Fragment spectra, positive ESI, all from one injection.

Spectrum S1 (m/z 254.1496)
strong (>30%): 195.1133 [C10H15N2O2+ (loss of C2H5NO)] 254.1489 [precursor]
medium (5-30%): 70.0655 [C4H8N+] 87.0442 [C4H7O2+] 140.0684 154.0840 194.1293 [C10H16N3O+ (loss of C2H4O2)] 196.1171 212.1396 [C10H18N3O2+ (loss of C2H2O)] 237.1230 [C12H17N2O3+ (loss of NH3)]
Likely formula C12H19N3O3 ([M+H]+, ion C12H20N3O3+). Class: Carboxylic acids and derivatives. Observed at 0.9 min.
Ranked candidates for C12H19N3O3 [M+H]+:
- CC(=O)NCCCC1NC(=O)C2CCCN2C1=O (in silico), p=0.22
- other, p=0.78

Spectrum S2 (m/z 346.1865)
strong (>30%): 107.0493 [C7H7O+] 149.0963 [C10H13O+]
medium (5-30%): 70.0654 81.0337 [C5H5O+] 85.0286 [C4H5O2+] 86.0965 108.0525 137.0600 [C8H9O2+] 143.1181 299.0912
Composition C16H28NO7+; not identified further. Observed at 2.6 min.

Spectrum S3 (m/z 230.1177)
strong (>30%): 230.1176 [precursor]
medium (5-30%): 86.0965 116.0708 [C5H10NO2+] 215.0942 [C13H13NO2+•]
weak (<5%): 69.0702 [C5H9+] 70.0654 [C4H8N+] 87.0999 117.0741 216.0976
Composition C14H16NO2+; not identified further. Observed at 0.8 min.

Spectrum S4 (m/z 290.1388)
strong (>30%): 290.1385 [precursor]
medium (5-30%): 70.0654 [C4H8N+] 81.0336 [C5H5O+] 111.0440 [C6H7O2+] 137.0600 [C8H9O2+] 166.0861 [C9H12NO2+] 198.0553 212.0707 [C13H10NO2+ (loss of C3H10O2)] 245.1657 272.1280 [C16H18NO3+ (loss of H2O)]
Likely formula C16H19NO4 ([M+H]+, ion C16H20NO4+). Observed at 1.8 min.

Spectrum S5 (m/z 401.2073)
strong (>30%): 72.0811 [C4H10N+] 220.1333 [C13H18NO2+] 236.1282 [C13H18NO3+] 237.1598 [C13H21N2O2+] 253.1547 [C13H21N2O3+] 401.2072 [precursor]
medium (5-30%): 107.0492 [C7H7O+] 123.0442 [C7H7O2+] 165.0548 [C9H9O3+] 221.1367
Likely formula C22H28N2O5 ([M+H]+, ion C22H29N2O5+). Class: Phenols. Observed at 2.8 min.
Ranked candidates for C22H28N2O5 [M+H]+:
- O=C(CCc1ccc(O)cc1)NCCCCNC(=O)CCc1ccc(O)c(O)c1 (in silico), p=0.21
- other, p=0.79

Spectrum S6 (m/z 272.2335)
strong (>30%): 100.0758 [C5H10NO+] 272.2333 [precursor]
medium (5-30%): 87.0442 [C4H7O2+] 156.1384 [C9H18NO+] 178.1228
weak (<5%): 72.0810 [C4H10N+] 84.0809 101.0792 172.0607 255.2072
Likely formula C14H29N3O2 ([M+H]+, ion C14H30N3O2+). Observed at 1.3 min.

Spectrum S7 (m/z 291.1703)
strong (>30%): 84.0809 [C5H10N+] 245.1649 [C15H21N2O+ (loss of CH2O2)] 291.1703 [precursor]
medium (5-30%): 246.1685
weak (<5%): 85.0842 117.0702 129.1025 [C6H13N2O+] 200.1436 246.1502
Likely formula C16H22N2O3 ([M+H]+, ion C16H23N2O3+). Class: Carboxylic acids and derivatives. Observed at 2.2 min.
Ranked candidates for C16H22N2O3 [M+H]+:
- O=C(O)C(CCc1ccccc1)NC1CCCCNC1=O (in silico), p=0.15
- other, p=0.85

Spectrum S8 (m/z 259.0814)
strong (>30%): 95.0492 [C6H7O+] 129.0549 [C6H9O3+] 143.1069 [C8H15O2+] 153.0548 [C8H9O3+] 195.0659 [C10H11O4+ (loss of CH2O2 + H2O)] 207.1019 223.0602 [C11H11O5+ (loss of 2 H2O)] 241.0709 [C11H13O6+ (loss of H2O)]
medium (5-30%): 111.0443 [C6H7O2+] 153.0910 [C9H13O2+]
Best formula C11H14O7 as [M+H]+; not identified further. Observed at 1.4 min.

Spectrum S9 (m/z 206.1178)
strong (>30%): 162.0550 [C9H8NO2+ (loss of C3H8)] 206.1178 [precursor]
medium (5-30%): 122.0966 [C8H12N+ (loss of C4H4O2)] 146.0603 [C9H8NO+ (loss of C3H8O)]
weak (<5%): 84.9598 87.0441 [C4H7O2+] 107.0732 162.0915 [C10H12NO+ (loss of C2H4O)] 188.0709 190.0502
Ion formula probably C12H16NO2+. Observed at 0.9 min.

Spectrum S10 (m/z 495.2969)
strong (>30%): 84.0809 [C5H10N+] 100.0757 [C5H10NO+] 112.1122 [C7H14N+] 155.1180 [C8H15N2O+] 495.2966 [precursor]
medium (5-30%): 98.0965 [C6H12N+] 129.1388 [C7H17N2+] 225.0910 [C15H13O2+] 271.0966 [C16H15O4+] 466.2700 [C27H36N3O4+ (loss of CH3N)]
Likely formula C28H38N4O4 ([M+H]+, ion C28H39N4O4+). Class: Macrolactams. Observed at 2.4 min.
Ranked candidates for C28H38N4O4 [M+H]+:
- O=C1CC2NCCCNCCCCN(CCCN1)C(=O)CCc1ccc(O)c(c1)Oc1ccc2cc1 (in silico), p=0.17
- O=C1CC2NCCCNCCCCN(CCCN1)C(=O)C(Cc1ccc(O)cc1)c1cc2ccc1O (in silico), p=0.03
- other, p=0.80

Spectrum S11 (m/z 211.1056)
strong (>30%): 87.0442 [C4H7O2+] 89.0598 [C4H9O2+] 126.0552 [C6H8NO2+ (loss of C2H8NNaO)] 133.0862 [C6H13O3+ (loss of C2H3N2Na)] 194.0816 195.1230 211.1061 [precursor]
medium (5-30%): 136.0760 [C8H10NO+ (loss of H6NNaO2)] 149.0600 185.1036
Composition C8H16N2NaO3+; not identified further. Another ion of the same compound would help confirm this. Observed at 0.6 min.

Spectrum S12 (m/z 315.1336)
strong (>30%): 96.0444 [C5H6NO+] 149.0599 [C9H9O2+] 315.1333 [precursor]
medium (5-30%): 70.0655 [C4H8N+] 72.0811 [C4H10N+] 86.0965 [C5H12N+] 120.0810 [C8H10N+] 146.0966 [C10H12N+] 198.0553 [C12H8NO2+] 226.0863 [C14H12NO2+ (loss of C3H7NO2)]
Likely formula C17H18N2O4 ([M+H]+, ion C17H19N2O4+). Observed at 2.4 min.

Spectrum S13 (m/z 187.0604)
strong (>30%): 127.0392 [C6H7O3+ (loss of C2H4O2)] 155.0340 [C7H7O4+ (loss of CH4O)]
medium (5-30%): 71.0495 [C4H7O+] 81.0700 [C6H9+] 100.0758 109.0650 [C7H9O+ (loss of CH2O4)] 123.0806 141.0549 [C7H9O3+ (loss of CH2O2)] 168.1021 169.0861
Likely formula C8H10O5 ([M+H]+, ion C8H11O5+). Observed at 2.1 min.
Ranked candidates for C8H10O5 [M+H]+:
- methyl 2-(3-methoxy-5-oxo-2H-furan-2-yl)acetate, COC(=O)CC1OC(=O)C=C1OC, p=0.33
- methyl 2-(4-hydroxy-3-methyl-5-oxo-2H-furan-2-yl)acetate, COC(=O)CC1OC(=O)C(O)=C1C, p=0.04
- methyl 3-(2,5-dioxooxolan-3-yl)propanoate, COC(=O)CCC1CC(=O)OC1=O, p=0.03
- other, p=0.60

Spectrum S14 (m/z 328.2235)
strong (>30%): 70.0654 [C4H8N+] 86.0966 [C5H12N+] 169.1337 [C9H17N2O+] 215.1392 [C10H19N2O3+]
medium (5-30%): 72.0811 [C4H10N+] 185.1650 [C10H21N2O+] 197.1289 [C10H17N2O2+] 257.1200 282.0857 311.1128
Likely formula C16H29N3O4 ([M+H]+, ion C16H30N3O4+). Observed at 2.4 min.

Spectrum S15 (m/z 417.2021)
strong (>30%): 72.0810 [C4H10N+] 236.1282 [C13H18NO3+] 253.1547 [C13H21N2O3+]
medium (5-30%): 123.0442 [C7H7O2+] 165.0547 [C9H9O3+] 235.1442 [C13H19N2O2+] 237.1316 254.1581 417.2019 [precursor]
Likely formula C22H28N2O6 ([M+H]+, ion C22H29N2O6+). Class: Phenols. Observed at 2.6 min.
Ranked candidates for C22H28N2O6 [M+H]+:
- O=C(CCc1ccc(O)c(O)c1)NCCCCNC(=O)CCc1ccc(O)c(O)c1 (in silico), p=0.20
- O=C(CCc1ccc(O)cc1O)NCCCCNC(=O)CCc1ccc(O)cc1O, p=0.04
- other, p=0.76

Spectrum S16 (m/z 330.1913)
strong (>30%): 85.0285 [C4H5O2+] 123.0806 [C8H11O+] 151.0755 [C9H11O2+] 330.1911 [precursor]
medium (5-30%): 60.0812 [C3H10N+] 72.0810 [C4H10N+] 95.0856 [C7H11+] 105.0700 [C8H9+] 149.0600 [C9H9O2+] 169.0860 [C9H13O3+]
acylcarnitine; CAR 9:2;O2; C16H27NO6; [M+H]+. Observed at 2.4 min.

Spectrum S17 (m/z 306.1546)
strong (>30%): 70.0655 [C4H8N+] 81.0337 [C5H5O+] 86.0965 [C5H12N+] 96.0445 [C5H6NO+] 98.0601 [C5H8NO+] 114.0552 [C5H8NO2+] 116.0707 [C5H10NO2+] 126.0552 [C6H8NO2+] 132.1021 [C6H14NO2+] 260.1492 [C12H22NO5+ (loss of CH2O2)]
Likely formula C13H23NO7 ([M+H]+, ion C13H24NO7+). Class: Carboxylic acids and derivatives. Observed at 2.2 min.
Ranked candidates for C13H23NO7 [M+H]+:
- CCC(C)C(NC(=O)C1(O)CC(O)C(O)C(O)C1)C(=O)O, p=0.15
- CC(C)CC(NC(=O)C1(O)CC(O)C(O)C(O)C1)C(=O)O (in silico), p=0.03
- other, p=0.82

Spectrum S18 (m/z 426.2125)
strong (>30%): 167.0706 [C9H11O3+]
medium (5-30%): 70.0655 72.0811 84.0811 86.0966 91.8932 116.0711 183.0883 213.1242 313.1071 [C18H17O5+]
Composition C21H32NO8+; not identified further. Observed at 2.0 min.

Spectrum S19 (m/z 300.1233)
strong (>30%): 300.1231 [precursor]
medium (5-30%): 81.0336 [C5H5O+] 86.0965 [C5H12N+] 89.0598 99.0441 [C5H7O2+] 136.0761 [C8H10NO+] 242.0580 [C14H10O4+•] 255.0654 [C15H11O4+ (loss of C2H7N)]
weak (<5%): 95.0491 [C6H7O+] 282.1122 [C17H16NO3+ (loss of H2O)]
Composition C17H18NO4+; not identified further. Observed at 2.4 min.
Ranked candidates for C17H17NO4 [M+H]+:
- n-trans-caffeoyltyramine, O=C(C=Cc1ccc(O)c(O)c1)NCCc1ccc(O)cc1, p=0.14
- other, p=0.86

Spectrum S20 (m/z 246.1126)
strong (>30%): 151.0755 [C9H11O2+ (loss of C5H5NO)] 246.1126 [precursor]
medium (5-30%): 96.0444 [C5H6NO+] 123.0442 [C7H7O2+] 123.0679 [C7H9NO+•] 152.0789 228.1022 [C14H14NO2+ (loss of H2O)] 229.1064
weak (<5%): 72.0811 [C4H10N+] 142.0324
Composition C14H16NO3+; not identified further. Observed at 1.1 min.

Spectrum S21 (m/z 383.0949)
strong (>30%): 383.0950 [precursor]
medium (5-30%): 185.0424 [C6H10NaO5+] 221.0421 [C9H10NaO5+]
weak (<5%): 84.0809 86.0966 91.8924 186.0460 220.0343 221.0811 222.0464
Likely formula C15H20O10 ([M+Na]+, ion C15H20NaO10+). Observed at 1.0 min.
Ranked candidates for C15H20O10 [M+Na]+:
- Benzoic acid + 1O, 2MeO, O-Hex, COc1cc(C(=O)OC2OC(CO)C(O)C(O)C2O)cc(OC)c1O, p=0.07
- Glucosyringic acid, COc1cc(C(=O)O)cc(OC)c1OC1OC(CO)C(O)C(O)C1O, p=0.07
- other, p=0.86

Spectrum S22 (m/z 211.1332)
strong (>30%): 133.1015 [C10H13+ (loss of C2H6O3)] 151.1119 [C10H15O+ (*C1CCC(=O)C1CC=CCC)]
medium (5-30%): 69.0702 [C5H9+ (*CC=CCC)] 91.0543 [C7H7+] 105.0700 [C8H9+] 147.1171 [C11H15+ (loss of CH2O2 + H2O)] 155.0704 [C8H11O3+ (*CC1C(=O)CCC1CC(=O)O)] 175.1120 [C12H15O+ (loss of 2 H2O)] 193.1228 [C12H17O2+ (loss of H2O)] 211.1332 [precursor]
Putatively Jasmonic acid (C12H18O3, [M+H]+): CCC=CCC1C(=O)CCC1CC(=O)O. (Fatty Acyls). Observed at 2.5 min.

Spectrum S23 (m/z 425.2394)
strong (>30%): 70.0654 [C4H8N+] 213.1236 [C10H17N2O3+]
medium (5-30%): 72.0811 [C4H10N+] 116.0707 [C5H10NO2+] 214.1271
weak (<5%): 84.0808 86.0965 167.0706
Composition C20H33N4O6+; not identified further. Class: Polypeptides. Observed at 2.2 min.

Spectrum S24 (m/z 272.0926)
strong (>30%): 272.0925 [precursor]
medium (5-30%): 70.0655 [C4H8N+] 99.0443 [C5H7O2+] 152.0323 [C5H7NNaO3+] 181.0974 186.0198 [C5H9NNaO3S+ (loss of C5H10O)] 192.1388 231.0651 237.0755 255.1224
Likely formula C10H19NO4S ([M+Na]+, ion C10H19NNaO4S+). Another ion of the same compound would help confirm this. Observed at 1.9 min.

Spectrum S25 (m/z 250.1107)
strong (>30%): 122.0272 [C3H8NO2S+] 164.0376 [C5H10NO3S+ (loss of C5H10O)]
medium (5-30%): 69.0702 [C5H9+] 76.0218 [C2H6NS+] 118.0322 [C4H8NOS+] 146.0272 [C5H8NO2S+] 207.0766 233.0921
weak (<5%): 123.0305 165.0417
Likely formula C10H19NO4S ([M+H]+, ion C10H20NO4S+). Class: Carboxylic acids and derivatives. Observed at 1.9 min.
Ranked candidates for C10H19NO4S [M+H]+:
- N-acetylfelinine*, CC(=O)NC(CSC(C)(C)CCO)C(=O)O, p=0.17
- CC(=O)NC(CSCCC(C)(C)O)C(=O)O, p=0.04
- other, p=0.79

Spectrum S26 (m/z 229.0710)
strong (>30%): 165.0548 [C9H9O3+ (loss of CH2O2 + H2O)] 183.0656 [C9H11O4+ (loss of CH2O2)]
medium (5-30%): 69.0339 [C4H5O+] 86.0966 109.0649 [C7H9O+] 116.0708 121.0650 [C8H9O+] 137.0600 [C8H9O2+ (loss of C2H4O4)] 184.0686 211.0603 [C10H11O5+ (loss of H2O)]
Likely formula C10H12O6 ([M+H]+, ion C10H13O6+). Observed at 1.7 min.
Ranked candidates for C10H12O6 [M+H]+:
- CC1(C(=O)O)C=C(O)C(C)(C(=O)O)C=C1O, p=0.20
- O=C(O)C1CC2(C(=O)O)C=CC(O)C(C2)O1, p=0.17
- other, p=0.63

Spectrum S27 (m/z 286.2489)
strong (>30%): 86.0965 [C5H12N+] 114.0915 [C6H12NO+] 116.0708 [C5H10NO2+] 142.1229 [C8H16NO+] 143.1182 [C7H15N2O+] 286.2490 [precursor]
medium (5-30%): 72.0811 [C4H10N+] 128.1071 [C7H14NO+] 129.1024 [C6H13N2O+] 171.1130 [C8H15N2O2+]
Ion formula probably C15H32N3O2+. Observed at 2.2 min.

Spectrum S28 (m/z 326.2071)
strong (>30%): 70.0655 [C4H8N+] 120.0810 [C8H10N+]
medium (5-30%): 139.1233 [C8H15N2+] 170.0815 [C8H12NO3+] 213.1236 [C10H17N2O3+] 308.1970 [C16H26N3O3+ (loss of H2O)]
weak (<5%): 86.0966 111.0442 127.0392 309.2005
Likely formula C16H27N3O4 ([M+H]+, ion C16H28N3O4+). Observed at 1.0 min.
Ranked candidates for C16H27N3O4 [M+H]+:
- Ile-Pro-Pro, CCC(C)C(N)C(=O)N1CCCC1C(=O)N1CCCC1C(=O)O, p=0.18
- Leu-Pro-Pro, CC(C)CC(N)C(=O)N1CCCC1C(=O)N1CCCC1C(=O)O, p=0.11
- Pro-Ile-Pro, CCC(C)C(NC(=O)C1CCCN1)C(=O)N1CCCC1C(=O)O, p=0.03
- other, p=0.68

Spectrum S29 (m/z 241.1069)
strong (>30%): 95.0492 [C6H7O+] 99.0441 [C5H7O2+] 123.0806 [C8H11O+] 153.0548 [C8H9O3+ (loss of C4H8O2)] 169.0496 [C8H9O4+ (loss of C4H8O)] 241.1061 [precursor]
medium (5-30%): 125.0600 [C7H9O2+] 165.0911 [C10H13O2+ (loss of C2H4O3)] 167.0705 [C9H11O3+ (loss of C3H6O2)] 215.0817
Composition C12H17O5+; not identified further. Observed at 2.2 min.

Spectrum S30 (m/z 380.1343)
strong (>30%): 139.0393 [C7H7O3+] 149.0599 [C9H9O2+] 181.0498 [C9H9O4+] 191.0706 [C11H11O3+] 193.0499 [C10H9O4+] 209.0811 [C11H13O4+] 211.0604 [C10H11O5+] 217.0497 [C12H9O4+] 253.0707 [C12H13O6+] 327.0864 [C18H15O6+ (loss of 2 H2O + NH3)]
Likely formula C18H18O8 ([M+NH4]+, ion C18H22NO8+). Observed at 2.5 min.

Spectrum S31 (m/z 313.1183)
strong (>30%): 254.1050 [C15H14N2O2+•] 313.1180 [precursor]
medium (5-30%): 70.0653 [C4H8N+] 98.0963 149.0600 [C9H9O2+] 189.0638 255.1081 255.1248 [C16H17NO2+•] 268.1654 296.0919 [C17H14NO4+ (loss of NH3)]
C17H17N2O4+ fits the precursor and fragments; [M+H]+ of C17H16N2O4. Structure not assigned. Observed at 1.3 min.

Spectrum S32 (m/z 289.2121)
strong (>30%): 81.0337 [C5H5O+] 289.2122 [precursor]
medium (5-30%): 84.0809 [C5H10N+] 124.1124 [C8H14N+] 130.0866 [C6H12NO2+] 142.1230 [C8H16NO+] 187.1447 [C9H19N2O2+] 205.1550 [C9H21N2O3+ (loss of C5H8O)] 271.2016 [C14H27N2O3+ (loss of H2O)]
weak (<5%): 253.1908
Likely formula C14H28N2O4 ([M+H]+, ion C14H29N2O4+). Observed at 1.2 min.

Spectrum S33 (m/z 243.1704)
strong (>30%): 98.0965 [C6H12N+] 243.1703 [precursor]
medium (5-30%): 84.0446 [C4H6NO+] 86.0965 [C5H12N+] 87.0441 [C4H7O2+] 99.0999 132.1022 [C6H14NO2+] 175.0968 182.0816 197.1288 [C10H17N2O2+ (loss of C2H6O)]
Likely formula C12H22N2O3 ([M+H]+, ion C12H23N2O3+). Class: Carboxylic acids and derivatives. Observed at 0.7 min.

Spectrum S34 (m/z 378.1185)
strong (>30%): 139.0393 [C7H7O3+] 163.0391 [C9H7O3+] 181.0498 [C9H9O4+] 255.0653 [C15H11O4+] 301.0709 [C16H13O6+ (loss of C2H7NO2)]
medium (5-30%): 86.0965 116.0708 201.1238 233.0447 [C12H9O5+] 283.0603 [C16H11O5+ (loss of C2H9NO3)]
Composition C18H20NO8+; not identified further. Observed at 2.3 min.

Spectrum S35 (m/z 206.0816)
strong (>30%): 81.0337 [C5H5O+] 206.0815 [precursor]
medium (5-30%): 100.0757 101.0597 [C5H9O2+] 125.0599 [C7H9O2+ (loss of C4H3NO)] 162.0550 [C9H8NO2+ (loss of C2H4O)] 171.0651 171.1015 189.1026 190.0870
Likely formula C11H11NO3 ([M+H]+, ion C11H12NO3+). Observed at 0.7 min.

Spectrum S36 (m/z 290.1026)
strong (>30%): 272.0918 [C15H14NO4+ (loss of H2O)] 290.1024 [precursor]
medium (5-30%): 108.0445 [C6H6NO+] 143.1182 144.1214 165.0548 [C9H9O3+] 230.0813 [C13H12NO3+ (loss of C2H4O2)] 273.0952
weak (<5%): 126.0551 [C6H8NO2+] 273.0759 [C15H13O5+ (loss of NH3)]
Composition C15H16NO5+; not identified further. Observed at 2.0 min.

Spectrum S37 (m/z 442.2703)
strong (>30%): 72.0811 [C4H10N+] 206.1178 [C12H16NO2+] 442.2700 [precursor]
medium (5-30%): 107.0492 [C7H7O+] 149.0598 [C9H9O2+] 205.1338 [C12H17N2O+] 207.1212 220.1333 [C13H18NO2+] 276.2071 [C16H26N3O+] 277.1911 [C16H25N2O2+]
Likely formula C25H35N3O4 ([M+H]+, ion C25H36N3O4+). Class: Phenols. Observed at 2.7 min.
Ranked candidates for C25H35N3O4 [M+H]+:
- NCCCCN(CCCNC(=O)CCc1ccc(O)cc1)C(=O)CCc1ccc(O)cc1 (in silico), p=0.17
- O=C(CCc1ccc(O)cc1)NCCCCNCCCNC(=O)CCc1ccc(O)cc1 (in silico), p=0.03
- other, p=0.80

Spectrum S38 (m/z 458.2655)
strong (>30%): 72.0811 [C4H10N+] 206.1178 [C12H16NO2+] 222.1126 [C12H16NO3+] 458.2650 [precursor]
medium (5-30%): 70.0654 [C4H8N+] 86.0965 [C5H12N+] 107.0492 [C7H7O+] 165.0547 [C9H9O3+] 205.1339 [C12H17N2O+] 221.1288 [C12H17N2O2+]
Likely formula C25H35N3O5 ([M+H]+, ion C25H36N3O5+). Class: Phenols. Observed at 2.5 min.
Ranked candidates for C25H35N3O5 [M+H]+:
- NCCCCN(CCCNC(=O)CCc1ccc(O)cc1)C(=O)CCc1ccc(O)c(O)c1 (in silico), p=0.10
- NCCCCN(CCCNC(=O)CCc1ccc(O)c(O)c1)C(=O)CCc1ccc(O)cc1 (in silico), p=0.06
- other, p=0.84

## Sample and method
Organism or sample type: Homo sapiens
Acquired on: Q Exactive
Study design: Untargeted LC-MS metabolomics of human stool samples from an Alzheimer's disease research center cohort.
Material: stool
Study: U19 Stanford ADRC Samples
Tags: metabolomics, stool samples
MassIVE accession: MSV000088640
